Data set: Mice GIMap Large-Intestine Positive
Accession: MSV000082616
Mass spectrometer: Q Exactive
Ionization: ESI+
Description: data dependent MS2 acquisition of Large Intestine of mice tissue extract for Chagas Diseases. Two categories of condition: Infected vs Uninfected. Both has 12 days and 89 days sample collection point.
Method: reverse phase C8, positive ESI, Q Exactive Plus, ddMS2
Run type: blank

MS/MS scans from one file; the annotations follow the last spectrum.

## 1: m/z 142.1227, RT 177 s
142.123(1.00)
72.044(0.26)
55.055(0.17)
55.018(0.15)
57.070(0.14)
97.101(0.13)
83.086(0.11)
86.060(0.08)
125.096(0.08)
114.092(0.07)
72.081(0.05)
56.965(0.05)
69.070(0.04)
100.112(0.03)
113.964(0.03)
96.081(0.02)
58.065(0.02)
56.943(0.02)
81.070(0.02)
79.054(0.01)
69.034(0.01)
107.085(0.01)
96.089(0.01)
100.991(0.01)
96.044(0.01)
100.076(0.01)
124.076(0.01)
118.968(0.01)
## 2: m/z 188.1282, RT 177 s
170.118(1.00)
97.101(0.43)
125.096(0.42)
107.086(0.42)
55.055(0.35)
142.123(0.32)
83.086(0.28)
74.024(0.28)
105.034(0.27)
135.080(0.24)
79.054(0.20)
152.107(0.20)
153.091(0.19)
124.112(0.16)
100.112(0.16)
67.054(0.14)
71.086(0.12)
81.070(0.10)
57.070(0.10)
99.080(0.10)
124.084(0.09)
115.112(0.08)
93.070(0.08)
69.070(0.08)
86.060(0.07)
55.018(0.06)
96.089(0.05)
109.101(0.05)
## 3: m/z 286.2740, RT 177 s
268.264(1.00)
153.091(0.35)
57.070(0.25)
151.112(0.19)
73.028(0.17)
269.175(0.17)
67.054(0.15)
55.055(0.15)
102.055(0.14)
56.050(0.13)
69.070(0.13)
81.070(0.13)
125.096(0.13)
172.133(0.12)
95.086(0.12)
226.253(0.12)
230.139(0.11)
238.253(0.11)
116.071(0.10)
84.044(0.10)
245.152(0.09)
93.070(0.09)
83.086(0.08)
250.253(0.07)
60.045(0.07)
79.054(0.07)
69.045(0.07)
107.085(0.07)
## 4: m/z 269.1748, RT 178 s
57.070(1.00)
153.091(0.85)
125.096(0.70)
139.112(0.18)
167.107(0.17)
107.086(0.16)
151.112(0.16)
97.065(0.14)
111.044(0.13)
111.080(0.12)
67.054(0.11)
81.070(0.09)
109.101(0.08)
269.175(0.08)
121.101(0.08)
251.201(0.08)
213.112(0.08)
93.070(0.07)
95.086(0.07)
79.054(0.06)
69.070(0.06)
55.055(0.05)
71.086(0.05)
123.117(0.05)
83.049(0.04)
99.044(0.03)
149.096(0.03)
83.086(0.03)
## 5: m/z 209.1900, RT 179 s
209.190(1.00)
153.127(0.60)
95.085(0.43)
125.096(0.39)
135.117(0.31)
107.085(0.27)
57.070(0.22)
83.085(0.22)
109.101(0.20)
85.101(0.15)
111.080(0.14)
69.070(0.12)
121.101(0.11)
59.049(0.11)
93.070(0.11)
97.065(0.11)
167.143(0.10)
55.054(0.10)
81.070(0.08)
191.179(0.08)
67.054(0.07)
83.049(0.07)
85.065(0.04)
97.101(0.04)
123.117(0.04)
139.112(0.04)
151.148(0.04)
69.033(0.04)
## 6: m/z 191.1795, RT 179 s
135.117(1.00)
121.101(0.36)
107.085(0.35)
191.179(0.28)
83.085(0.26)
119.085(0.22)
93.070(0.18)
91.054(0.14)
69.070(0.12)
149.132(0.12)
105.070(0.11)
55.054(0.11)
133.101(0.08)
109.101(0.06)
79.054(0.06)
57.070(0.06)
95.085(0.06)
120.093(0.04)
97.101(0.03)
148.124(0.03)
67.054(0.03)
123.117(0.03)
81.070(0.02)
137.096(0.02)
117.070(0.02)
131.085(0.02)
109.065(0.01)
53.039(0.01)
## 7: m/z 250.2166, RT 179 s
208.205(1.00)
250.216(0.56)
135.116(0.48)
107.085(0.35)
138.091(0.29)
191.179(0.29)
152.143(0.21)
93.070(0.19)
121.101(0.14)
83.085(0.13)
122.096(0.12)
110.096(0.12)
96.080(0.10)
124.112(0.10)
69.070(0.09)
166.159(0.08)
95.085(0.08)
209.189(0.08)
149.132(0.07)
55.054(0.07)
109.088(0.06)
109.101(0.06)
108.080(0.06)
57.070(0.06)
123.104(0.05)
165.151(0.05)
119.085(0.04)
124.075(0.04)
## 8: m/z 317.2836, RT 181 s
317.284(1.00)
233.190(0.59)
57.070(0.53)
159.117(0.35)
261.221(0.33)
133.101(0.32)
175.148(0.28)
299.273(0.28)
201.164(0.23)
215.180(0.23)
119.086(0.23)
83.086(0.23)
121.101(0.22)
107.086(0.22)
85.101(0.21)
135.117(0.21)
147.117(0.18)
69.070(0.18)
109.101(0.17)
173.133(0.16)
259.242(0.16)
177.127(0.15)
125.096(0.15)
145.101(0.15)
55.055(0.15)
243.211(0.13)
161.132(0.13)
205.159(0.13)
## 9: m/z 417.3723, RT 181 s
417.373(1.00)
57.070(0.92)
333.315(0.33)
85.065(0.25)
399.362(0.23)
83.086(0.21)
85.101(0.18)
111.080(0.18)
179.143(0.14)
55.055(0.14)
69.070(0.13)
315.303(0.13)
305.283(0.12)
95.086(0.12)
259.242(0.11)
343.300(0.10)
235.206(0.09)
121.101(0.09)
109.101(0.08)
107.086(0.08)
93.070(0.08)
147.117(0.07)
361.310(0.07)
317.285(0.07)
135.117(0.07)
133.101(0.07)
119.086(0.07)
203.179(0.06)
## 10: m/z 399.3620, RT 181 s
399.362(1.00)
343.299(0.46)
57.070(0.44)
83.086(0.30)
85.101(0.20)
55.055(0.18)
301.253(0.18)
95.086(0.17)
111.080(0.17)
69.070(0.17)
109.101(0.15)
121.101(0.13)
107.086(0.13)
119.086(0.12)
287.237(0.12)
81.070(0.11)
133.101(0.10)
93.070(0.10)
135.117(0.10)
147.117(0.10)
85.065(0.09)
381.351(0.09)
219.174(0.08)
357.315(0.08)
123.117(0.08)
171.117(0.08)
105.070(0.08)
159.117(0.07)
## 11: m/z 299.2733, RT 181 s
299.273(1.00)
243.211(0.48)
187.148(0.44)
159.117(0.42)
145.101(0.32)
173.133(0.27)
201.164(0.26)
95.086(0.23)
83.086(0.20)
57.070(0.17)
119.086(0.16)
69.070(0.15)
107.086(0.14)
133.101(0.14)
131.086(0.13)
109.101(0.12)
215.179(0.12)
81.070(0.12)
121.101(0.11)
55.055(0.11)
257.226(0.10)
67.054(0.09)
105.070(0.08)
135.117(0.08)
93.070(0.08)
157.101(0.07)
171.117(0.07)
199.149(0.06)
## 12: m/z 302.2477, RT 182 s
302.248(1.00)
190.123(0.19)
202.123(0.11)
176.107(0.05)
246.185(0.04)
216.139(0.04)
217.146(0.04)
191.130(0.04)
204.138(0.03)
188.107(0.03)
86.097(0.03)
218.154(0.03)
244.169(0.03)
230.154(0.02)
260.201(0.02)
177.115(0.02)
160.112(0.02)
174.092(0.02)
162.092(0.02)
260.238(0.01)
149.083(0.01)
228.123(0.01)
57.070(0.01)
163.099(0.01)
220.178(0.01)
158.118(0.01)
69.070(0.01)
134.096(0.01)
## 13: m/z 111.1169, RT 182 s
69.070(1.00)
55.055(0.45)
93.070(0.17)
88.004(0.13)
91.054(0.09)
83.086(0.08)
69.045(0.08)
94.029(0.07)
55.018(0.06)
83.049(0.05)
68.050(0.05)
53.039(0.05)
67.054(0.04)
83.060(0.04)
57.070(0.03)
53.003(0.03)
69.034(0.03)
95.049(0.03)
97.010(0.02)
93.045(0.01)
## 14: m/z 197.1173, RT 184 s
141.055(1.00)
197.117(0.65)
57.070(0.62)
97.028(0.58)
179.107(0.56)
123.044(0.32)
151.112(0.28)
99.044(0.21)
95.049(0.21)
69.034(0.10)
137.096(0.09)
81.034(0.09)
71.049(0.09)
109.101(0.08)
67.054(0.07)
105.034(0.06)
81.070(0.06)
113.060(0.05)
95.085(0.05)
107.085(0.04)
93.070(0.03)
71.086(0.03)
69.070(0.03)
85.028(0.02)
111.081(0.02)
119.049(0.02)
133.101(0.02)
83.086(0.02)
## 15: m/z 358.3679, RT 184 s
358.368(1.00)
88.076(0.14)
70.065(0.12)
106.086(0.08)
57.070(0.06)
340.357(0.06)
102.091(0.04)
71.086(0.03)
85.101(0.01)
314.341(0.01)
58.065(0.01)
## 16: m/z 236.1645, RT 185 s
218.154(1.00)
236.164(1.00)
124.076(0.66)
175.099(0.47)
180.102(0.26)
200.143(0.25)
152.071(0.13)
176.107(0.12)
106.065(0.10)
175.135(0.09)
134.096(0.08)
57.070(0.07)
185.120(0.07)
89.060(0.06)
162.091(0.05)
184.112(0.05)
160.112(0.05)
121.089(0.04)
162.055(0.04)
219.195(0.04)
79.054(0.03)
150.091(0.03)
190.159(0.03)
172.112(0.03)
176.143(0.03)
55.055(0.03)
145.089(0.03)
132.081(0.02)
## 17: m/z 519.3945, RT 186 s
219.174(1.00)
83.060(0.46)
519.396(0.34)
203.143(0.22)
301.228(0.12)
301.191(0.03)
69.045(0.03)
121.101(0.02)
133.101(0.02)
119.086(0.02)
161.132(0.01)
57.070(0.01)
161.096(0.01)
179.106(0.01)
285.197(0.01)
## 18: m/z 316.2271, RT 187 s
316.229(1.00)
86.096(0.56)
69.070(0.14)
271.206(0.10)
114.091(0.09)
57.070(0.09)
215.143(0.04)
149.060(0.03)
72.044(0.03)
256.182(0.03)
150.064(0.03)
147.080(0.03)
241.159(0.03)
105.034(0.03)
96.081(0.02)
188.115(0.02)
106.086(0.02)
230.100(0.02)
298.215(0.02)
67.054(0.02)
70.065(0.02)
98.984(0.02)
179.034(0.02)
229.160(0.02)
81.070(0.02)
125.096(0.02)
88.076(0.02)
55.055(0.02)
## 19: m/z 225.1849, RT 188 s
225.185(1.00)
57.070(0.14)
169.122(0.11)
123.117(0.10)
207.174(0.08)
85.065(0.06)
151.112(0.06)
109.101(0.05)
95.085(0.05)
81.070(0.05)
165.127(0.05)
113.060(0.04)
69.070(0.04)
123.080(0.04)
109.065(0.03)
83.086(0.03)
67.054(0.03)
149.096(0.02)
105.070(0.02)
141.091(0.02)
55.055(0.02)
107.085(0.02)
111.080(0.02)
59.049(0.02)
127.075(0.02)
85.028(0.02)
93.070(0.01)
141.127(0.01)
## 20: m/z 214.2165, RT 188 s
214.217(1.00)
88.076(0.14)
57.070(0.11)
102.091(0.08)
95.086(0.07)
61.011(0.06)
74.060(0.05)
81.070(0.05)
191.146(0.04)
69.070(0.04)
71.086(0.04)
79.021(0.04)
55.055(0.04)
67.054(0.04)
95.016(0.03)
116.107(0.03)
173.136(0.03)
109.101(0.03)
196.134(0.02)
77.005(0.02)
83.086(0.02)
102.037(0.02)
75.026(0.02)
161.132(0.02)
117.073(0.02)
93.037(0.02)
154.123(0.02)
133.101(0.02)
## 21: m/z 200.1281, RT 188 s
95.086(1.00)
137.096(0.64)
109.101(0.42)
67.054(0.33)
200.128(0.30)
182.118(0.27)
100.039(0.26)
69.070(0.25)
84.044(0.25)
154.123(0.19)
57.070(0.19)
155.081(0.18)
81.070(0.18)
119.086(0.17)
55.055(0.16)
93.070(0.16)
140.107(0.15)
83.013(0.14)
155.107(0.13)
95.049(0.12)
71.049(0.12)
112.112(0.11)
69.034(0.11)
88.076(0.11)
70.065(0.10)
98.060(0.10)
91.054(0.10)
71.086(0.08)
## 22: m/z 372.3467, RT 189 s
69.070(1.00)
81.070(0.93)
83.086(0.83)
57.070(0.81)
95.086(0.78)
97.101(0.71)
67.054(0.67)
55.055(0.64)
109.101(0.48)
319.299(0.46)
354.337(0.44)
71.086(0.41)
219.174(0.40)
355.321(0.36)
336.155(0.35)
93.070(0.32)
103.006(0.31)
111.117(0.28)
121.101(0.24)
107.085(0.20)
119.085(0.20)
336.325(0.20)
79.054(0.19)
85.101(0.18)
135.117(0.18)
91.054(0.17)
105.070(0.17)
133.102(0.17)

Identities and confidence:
1 (142.1227): Composition C8H16NO+; not identified further. May be an in-source fragment. May be an in-source fragment of 2.
Assigned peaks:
m/z 55.018 C3H3O+ loss of C5H13N
m/z 55.055 C4H7+ loss of C4H9NO
m/z 57.070 C4H9+ loss of C4H7NO
m/z 58.065 C3H8N+ loss of C5H8O
m/z 69.034 C4H5O+ loss of C4H11N
m/z 69.070 C5H9+ loss of C3H7NO
m/z 72.044 C3H6NO+ loss of C5H10
m/z 72.081 C4H10N+ loss of C4H6O
m/z 79.054 C6H7+ loss of C2H9NO
m/z 81.070 C6H9+ loss of C2H7NO
m/z 83.086 C6H11+ loss of C2H5NO
m/z 86.060 C4H8NO+ loss of C4H8
m/z 96.081 C6H10N+ loss of C2H6O
m/z 97.101 C7H13+ loss of CH3NO
m/z 100.076 C5H10NO+ loss of C3H6
m/z 100.112 C6H14N+ loss of C2H2O
m/z 107.085 C8H11+ loss of H2O + NH3
m/z 114.092 C6H12NO+ loss of C2H4
m/z 125.096 C8H13O+ loss of NH3
m/z 142.123 precursor
2 (188.1282): Ion C9H18NO3+, likely [M+H]+ of C9H17NO3; structure open.
Assigned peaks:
m/z 55.018 C3H3O+
m/z 55.055 C4H7+
m/z 57.070 C4H9+
m/z 67.054 C5H7+
m/z 69.070 C5H9+
m/z 71.086 C5H11+
m/z 74.024 C2H4NO2+
m/z 79.054 C6H7+
m/z 81.070 C6H9+
m/z 83.086 C6H11+
m/z 86.060 C4H8NO+
m/z 93.070 C7H9+ loss of C2H9NO3
m/z 97.101 C7H13+ loss of C2H5NO3
m/z 99.080 C6H11O+ loss of C3H7NO2
m/z 100.112 C6H14N+ loss of C3H4O3
m/z 107.086 C8H11+ loss of CH7NO3
m/z 109.101 C8H13+ loss of CH5NO3
m/z 115.112 C7H15O+ loss of C2H3NO2
m/z 124.112 C8H14N+ loss of CH2O2 + H2O
m/z 125.096 C8H13O+ loss of CH5NO2
m/z 135.080 C9H11O+ loss of 2 H2O + NH3
m/z 142.123 C8H16NO+ loss of CH2O2
m/z 152.107 C9H14NO+ loss of 2 H2O
m/z 153.091 C9H13O2+ loss of H2O + NH3
m/z 170.118 C9H16NO2+ loss of H2O
Possible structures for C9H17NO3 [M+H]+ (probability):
9-amino-9-oxononanoic acid, NC(=O)CCCCCCCC(=O)O 47%
8-amino-7-oxononanoic acid, CC(N)C(=O)CCCCCC(=O)O 7%
8-amino-2-methyl-8-oxooctanoic acid, CC(CCCCCC(N)=O)C(=O)O 5%
none of these 41%
3 (286.2740): Ion C17H36NO2+, likely [M+H]+ of C17H35NO2; structure open. (p = 0.86).
Assigned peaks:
m/z 55.055 C4H7+
m/z 56.050 C3H6N+
m/z 57.070 C4H9+
m/z 60.045 C2H6NO+
m/z 67.054 C5H7+
m/z 69.070 C5H9+
m/z 73.028 C3H5O2+
m/z 79.054 C6H7+
m/z 81.070 C6H9+
m/z 83.086 C6H11+
m/z 84.044 C4H6NO+
m/z 93.070 C7H9+
m/z 95.086 C7H11+
m/z 102.055 C4H8NO2+
m/z 107.085 C8H11+
m/z 116.071 C5H10NO2+
m/z 125.096 C8H13O+
m/z 151.112 C10H15O+
m/z 172.133 C9H18NO2+
m/z 226.253 C15H32N+ loss of C2H4O2
m/z 238.253 C16H32N+ loss of CH4O2
m/z 250.253 C17H32N+ loss of 2 H2O
m/z 268.264 C17H34NO+ loss of H2O
4 (269.1748): Composition C15H25O4+; not identified further. (p = 1.00).
Assigned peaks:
m/z 55.055 C4H7+
m/z 57.070 C4H9+
m/z 67.054 C5H7+
m/z 69.070 C5H9+
m/z 71.086 C5H11+
m/z 79.054 C6H7+
m/z 81.070 C6H9+
m/z 93.070 C7H9+
m/z 95.086 C7H11+
m/z 97.065 C6H9O+
m/z 107.086 C8H11+
m/z 109.101 C8H13+
m/z 111.044 C6H7O2+
m/z 111.080 C7H11O+
m/z 121.101 C9H13+
m/z 123.117 C9H15+
m/z 125.096 C8H13O+
m/z 139.112 C9H15O+
m/z 151.112 C10H15O+
m/z 153.091 C9H13O2+
m/z 167.107 C10H15O2+
m/z 213.112 C11H17O4+ loss of C4H8
m/z 269.175 precursor
5 (209.1900): Composition C14H25O+; not identified further.
Assigned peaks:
m/z 55.054 C4H7+
m/z 57.070 C4H9+
m/z 59.049 C3H7O+
m/z 67.054 C5H7+
m/z 69.033 C4H5O+
m/z 69.070 C5H9+
m/z 81.070 C6H9+
m/z 83.049 C5H7O+
m/z 83.085 C6H11+
m/z 85.065 C5H9O+
m/z 85.101 C6H13+
m/z 93.070 C7H9+
m/z 95.085 C7H11+
m/z 97.065 C6H9O+
m/z 97.101 C7H13+
m/z 107.085 C8H11+
m/z 109.101 C8H13+
m/z 111.080 C7H11O+ loss of C7H14
m/z 121.101 C9H13+ loss of C5H12O
m/z 123.117 C9H15+ loss of C5H10O
m/z 125.096 C8H13O+ loss of C6H12
m/z 135.117 C10H15+ loss of C4H10O
m/z 139.112 C9H15O+ loss of C5H10
m/z 151.148 C11H19+ loss of C3H6O
m/z 153.127 C10H17O+ loss of C4H8
m/z 167.143 C11H19O+ loss of C3H6
m/z 191.179 C14H23+ loss of H2O
m/z 209.190 precursor
6 (191.1795): Composition C14H23+; not identified further. May be an in-source fragment.
Assigned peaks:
m/z 55.054 C4H7+
m/z 57.070 C4H9+
m/z 69.070 C5H9+
m/z 79.054 C6H7+
m/z 83.085 C6H11+
m/z 91.054 C7H7+
m/z 93.070 C7H9+ loss of C7H14
m/z 95.085 C7H11+ loss of C7H12
m/z 105.070 C8H9+ loss of C6H14
m/z 107.085 C8H11+ loss of C6H12
m/z 109.101 C8H13+ loss of C6H10
m/z 119.085 C9H11+ loss of C5H12
m/z 121.101 C9H13+ loss of C5H10
m/z 133.101 C10H13+ loss of C4H10
m/z 135.117 C10H15+ loss of C4H8
m/z 149.132 C11H17+ loss of C3H6
m/z 191.179 precursor
7 (250.2166): Composition C16H28NO+; not identified further. (p = 0.99).
Assigned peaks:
m/z 55.054 C4H7+
m/z 57.070 C4H9+
m/z 69.070 C5H9+
m/z 83.085 C6H11+
m/z 93.070 C7H9+
m/z 95.085 C7H11+
m/z 96.080 C6H10N+
m/z 107.085 C8H11+
m/z 108.080 C7H10N+
m/z 109.101 C8H13+
m/z 110.096 C7H12N+
m/z 119.085 C9H11+
m/z 121.101 C9H13+
m/z 122.096 C8H12N+
m/z 124.075 C7H10NO+
m/z 124.112 C8H14N+
m/z 135.116 C10H15+
m/z 138.091 C8H12NO+
m/z 149.132 C11H17+
m/z 152.143 C10H18N+ loss of C6H10O
m/z 166.159 C11H20N+ loss of C5H8O
m/z 191.179 C14H23+ loss of C2H5NO
m/z 208.205 C14H26N+ loss of C2H2O
m/z 209.189 C14H25O+ loss of C2H3N
m/z 250.216 precursor
8 (317.2836): Composition C22H37O+; not identified further. (p = 0.93).
Assigned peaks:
m/z 55.055 C4H7+
m/z 57.070 C4H9+
m/z 69.070 C5H9+
m/z 83.086 C6H11+
m/z 85.101 C6H13+
m/z 107.086 C8H11+
m/z 109.101 C8H13+
m/z 119.086 C9H11+
m/z 121.101 C9H13+
m/z 125.096 C8H13O+
m/z 133.101 C10H13+
m/z 135.117 C10H15+
m/z 145.101 C11H13+
m/z 147.117 C11H15+
m/z 159.117 C12H15+
m/z 161.132 C12H17+
m/z 173.133 C13H17+
m/z 175.148 C13H19+
m/z 177.127 C12H17O+
m/z 201.164 C15H21+
m/z 205.159 C14H21O+
m/z 215.180 C16H23+
m/z 233.190 C16H25O+ loss of C6H12
m/z 243.211 C18H27+ loss of C4H10O
m/z 259.242 C19H31+ loss of C3H6O
m/z 261.221 C18H29O+ loss of C4H8
m/z 299.273 C22H35+ loss of H2O
m/z 317.284 precursor
9 (417.3723): Composition C28H49O2+; not identified further.
Assigned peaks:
m/z 55.055 C4H7+
m/z 57.070 C4H9+
m/z 69.070 C5H9+
m/z 83.086 C6H11+
m/z 85.065 C5H9O+
m/z 85.101 C6H13+
m/z 93.070 C7H9+
m/z 95.086 C7H11+
m/z 107.086 C8H11+
m/z 109.101 C8H13+
m/z 111.080 C7H11O+
m/z 119.086 C9H11+
m/z 121.101 C9H13+
m/z 133.101 C10H13+
m/z 135.117 C10H15+
m/z 147.117 C11H15+
m/z 179.143 C12H19O+
m/z 203.179 C15H23+
m/z 235.206 C16H27O+
m/z 259.242 C19H31+
m/z 305.283 C21H37O+
m/z 317.285 C22H37O+
m/z 333.315 C23H41O+ loss of C5H8O
m/z 343.300 C24H39O+ loss of C4H10O
m/z 361.310 C24H41O2+ loss of C4H8
m/z 399.362 C28H47O+ loss of H2O
m/z 417.373 precursor
10 (399.3620): Composition C28H47O+; not identified further. Likely class: Steroids and steroid derivatives. (p = 1.00) May be an in-source fragment of 9.
Assigned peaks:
m/z 55.055 C4H7+
m/z 57.070 C4H9+
m/z 69.070 C5H9+
m/z 81.070 C6H9+
m/z 83.086 C6H11+
m/z 85.065 C5H9O+
m/z 85.101 C6H13+
m/z 93.070 C7H9+
m/z 95.086 C7H11+
m/z 105.070 C8H9+
m/z 107.086 C8H11+
m/z 109.101 C8H13+
m/z 111.080 C7H11O+
m/z 119.086 C9H11+
m/z 121.101 C9H13+
m/z 123.117 C9H15+
m/z 133.101 C10H13+
m/z 135.117 C10H15+
m/z 147.117 C11H15+
m/z 159.117 C12H15+
m/z 171.117 C13H15+
m/z 219.174 C15H23O+
m/z 287.237 C20H31O+
m/z 301.253 C21H33O+ loss of C7H14
m/z 343.299 C24H39O+ loss of C4H8
m/z 357.315 C25H41O+ loss of C3H6
m/z 381.351 C28H45+ loss of H2O
m/z 399.362 precursor
11 (299.2733): Composition C22H35+; not identified further. (p = 0.98) Co-elutes with 8, which gives this ion as a fragment: possibly formed in the source.
Assigned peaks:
m/z 55.055 C4H7+
m/z 57.070 C4H9+
m/z 67.054 C5H7+
m/z 69.070 C5H9+
m/z 81.070 C6H9+
m/z 83.086 C6H11+
m/z 93.070 C7H9+
m/z 95.086 C7H11+
m/z 105.070 C8H9+
m/z 107.086 C8H11+
m/z 109.101 C8H13+
m/z 119.086 C9H11+
m/z 121.101 C9H13+
m/z 131.086 C10H11+
m/z 133.101 C10H13+
m/z 135.117 C10H15+
m/z 145.101 C11H13+
m/z 157.101 C12H13+
m/z 159.117 C12H15+
m/z 171.117 C13H15+
m/z 173.133 C13H17+
m/z 187.148 C14H19+
m/z 199.149 C15H19+
m/z 201.164 C15H21+ loss of C7H14
m/z 215.179 C16H23+ loss of C6H12
m/z 243.211 C18H27+ loss of C4H8
m/z 257.226 C19H29+ loss of C3H6
m/z 299.273 precursor
12 (302.2477): Composition C20H32NO+; not identified further.
Assigned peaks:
m/z 57.070 C4H9+
m/z 69.070 C5H9+
m/z 86.097 C5H12N+
m/z 160.112 C11H14N+
m/z 162.092 C10H12NO+
m/z 174.092 C11H12NO+
m/z 176.107 C11H14NO+
m/z 188.107 C12H14NO+
m/z 190.123 C12H16NO+
m/z 191.130 C12H17NO+•
m/z 202.123 C13H16NO+
m/z 204.138 C13H18NO+ loss of C7H14
m/z 216.139 C14H18NO+ loss of C6H14
m/z 217.146 C14H19NO+•
m/z 218.154 C14H20NO+ loss of C6H12
m/z 230.154 C15H20NO+ loss of C5H12
m/z 244.169 C16H22NO+ loss of C4H10
m/z 246.185 C16H24NO+ loss of C4H8
m/z 260.201 C17H26NO+ loss of C3H6
m/z 260.238 C18H30N+ loss of C2H2O
m/z 302.248 precursor
13 (111.1169): Composition C8H15+; not identified further. (p = 1.00).
Assigned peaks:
m/z 53.039 C4H5+ loss of C4H10
m/z 55.055 C4H7+ loss of C4H8
m/z 67.054 C5H7+ loss of C3H8
m/z 69.070 C5H9+ loss of C3H6
m/z 83.086 C6H11+ loss of C2H4
14 (197.1173): Composition C11H17O3+; not identified further.
Assigned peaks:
m/z 57.070 C4H9+
m/z 67.054 C5H7+
m/z 69.034 C4H5O+
m/z 71.049 C4H7O+
m/z 81.034 C5H5O+
m/z 81.070 C6H9+
m/z 95.049 C6H7O+
m/z 95.085 C7H11+
m/z 97.028 C5H5O2+
m/z 99.044 C5H7O2+ loss of C6H10O
m/z 105.034 C7H5O+ loss of C4H12O2
m/z 109.101 C8H13+ loss of C3H4O3
m/z 113.060 C6H9O2+ loss of C5H8O
m/z 123.044 C7H7O2+ loss of C4H10O
m/z 137.096 C9H13O+ loss of C2H4O2
m/z 141.055 C7H9O3+ loss of C4H8
m/z 151.112 C10H15O+ loss of CH2O2
m/z 179.107 C11H15O2+ loss of H2O
m/z 197.117 precursor
15 (358.3679): Composition C22H48NO2+; not identified further.
Assigned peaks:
m/z 57.070 C4H9+
m/z 71.086 C5H11+
m/z 85.101 C6H13+
m/z 314.341 C20H44NO+ loss of C2H4O
m/z 340.357 C22H46NO+ loss of H2O
m/z 358.368 precursor
16 (236.1645): Ion C14H22NO2+, likely [M+H]+ of C14H21NO2; structure open. (p = 0.98).
Assigned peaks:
m/z 57.070 C4H9+
m/z 106.065 C7H8N+
m/z 124.076 C7H10NO+
m/z 134.096 C9H12N+
m/z 152.071 C8H10NO2+ loss of C6H12
m/z 160.112 C11H14N+ loss of C3H8O2
m/z 162.091 C10H12NO+ loss of C4H10O
m/z 175.099 C11H13NO+•
m/z 176.107 C11H14NO+ loss of C3H8O
m/z 180.102 C10H14NO2+ loss of C4H8
m/z 184.112 C13H14N+ loss of CH8O2
m/z 200.143 C14H18N+ loss of 2 H2O
m/z 218.154 C14H20NO+ loss of H2O
m/z 236.164 precursor
17 (519.3945): Composition C34H51N2O2+; not identified further. (p = 0.93).
Assigned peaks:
m/z 83.060 C4H7N2+
m/z 203.143 C14H19O+
m/z 219.174 C15H23O+
m/z 301.228 C19H29N2O+
m/z 519.396 precursor
18 (316.2271): Ion formula probably C20H30NO2+. (p = 0.88).
Assigned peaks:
m/z 57.070 C4H9+
m/z 69.070 C5H9+
m/z 72.044 C3H6NO+
m/z 86.096 C5H12N+
m/z 96.081 C6H10N+
m/z 105.034 C7H5O+
m/z 114.091 C6H12NO+
m/z 147.080 C10H11O+
m/z 149.060 C9H9O2+
m/z 215.143 C15H19O+
m/z 241.159 C17H21O+ loss of C3H9NO
m/z 271.206 C19H27O+ loss of CH3NO
m/z 316.229 precursor
19 (225.1849): Composition C14H25O2+; not identified further. (p = 0.95).
Assigned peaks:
m/z 55.055 C4H7+
m/z 57.070 C4H9+
m/z 59.049 C3H7O+
m/z 67.054 C5H7+
m/z 69.070 C5H9+
m/z 81.070 C6H9+
m/z 83.086 C6H11+
m/z 85.028 C4H5O2+
m/z 85.065 C5H9O+
m/z 93.070 C7H9+
m/z 95.085 C7H11+
m/z 105.070 C8H9+
m/z 107.085 C8H11+
m/z 109.065 C7H9O+
m/z 109.101 C8H13+
m/z 111.080 C7H11O+
m/z 113.060 C6H9O2+
m/z 123.080 C8H11O+
m/z 123.117 C9H15+
m/z 127.075 C7H11O2+ loss of C7H14
m/z 141.091 C8H13O2+ loss of C6H12
m/z 141.127 C9H17O+ loss of C5H8O
m/z 151.112 C10H15O+ loss of C4H10O
m/z 165.127 C11H17O+ loss of C3H8O
m/z 169.122 C10H17O2+ loss of C4H8
m/z 207.174 C14H23O+ loss of H2O
m/z 225.185 precursor
20 (214.2165): Composition C13H28NO+; not identified further. (p = 1.00).
Assigned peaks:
m/z 55.055 C4H7+
m/z 57.070 C4H9+
m/z 67.054 C5H7+
m/z 69.070 C5H9+
m/z 71.086 C5H11+
m/z 74.060 C3H8NO+
m/z 81.070 C6H9+
m/z 83.086 C6H11+
m/z 88.076 C4H10NO+
m/z 95.086 C7H11+
m/z 102.091 C5H12NO+
m/z 109.101 C8H13+
m/z 116.107 C6H14NO+ loss of C7H14
m/z 214.217 precursor
21 (200.1281): Composition C10H18NO3+; not identified further. (p = 0.99).
Assigned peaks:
m/z 55.055 C4H7+
m/z 57.070 C4H9+
m/z 67.054 C5H7+
m/z 69.034 C4H5O+
m/z 69.070 C5H9+
m/z 70.065 C4H8N+
m/z 71.049 C4H7O+
m/z 71.086 C5H11+
m/z 81.070 C6H9+
m/z 83.013 C4H3O2+
m/z 84.044 C4H6NO+
m/z 88.076 C4H10NO+
m/z 91.054 C7H7+
m/z 93.070 C7H9+
m/z 95.049 C6H7O+
m/z 95.086 C7H11+
m/z 98.060 C5H8NO+
m/z 100.039 C4H6NO2+
m/z 109.101 C8H13+ loss of C2H5NO3
m/z 112.112 C7H14N+ loss of C3H4O3
m/z 119.086 C9H11+ loss of CH7NO3
m/z 137.096 C9H13O+ loss of CH5NO2
m/z 140.107 C8H14NO+ loss of C2H4O2
m/z 154.123 C9H16NO+ loss of CH2O2
m/z 155.107 C9H15O2+ loss of CH3NO
m/z 182.118 C10H16NO2+ loss of H2O
m/z 200.128 precursor
22 (372.3467): Composition C22H46NO3+; not identified further.
Assigned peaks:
m/z 55.055 C4H7+
m/z 57.070 C4H9+
m/z 67.054 C5H7+
m/z 69.070 C5H9+
m/z 71.086 C5H11+
m/z 79.054 C6H7+
m/z 81.070 C6H9+
m/z 83.086 C6H11+
m/z 85.101 C6H13+
m/z 91.054 C7H7+
m/z 93.070 C7H9+
m/z 95.086 C7H11+
m/z 97.101 C7H13+
m/z 105.070 C8H9+
m/z 107.085 C8H11+
m/z 109.101 C8H13+
m/z 111.117 C8H15+
m/z 119.085 C9H11+
m/z 121.101 C9H13+
m/z 133.102 C10H13+
m/z 135.117 C10H15+
m/z 319.299 C22H39O+ loss of 2 H2O + NH3
m/z 336.325 C22H42NO+ loss of 2 H2O
m/z 354.337 C22H44NO2+ loss of H2O
m/z 355.321 C22H43O3+ loss of NH3
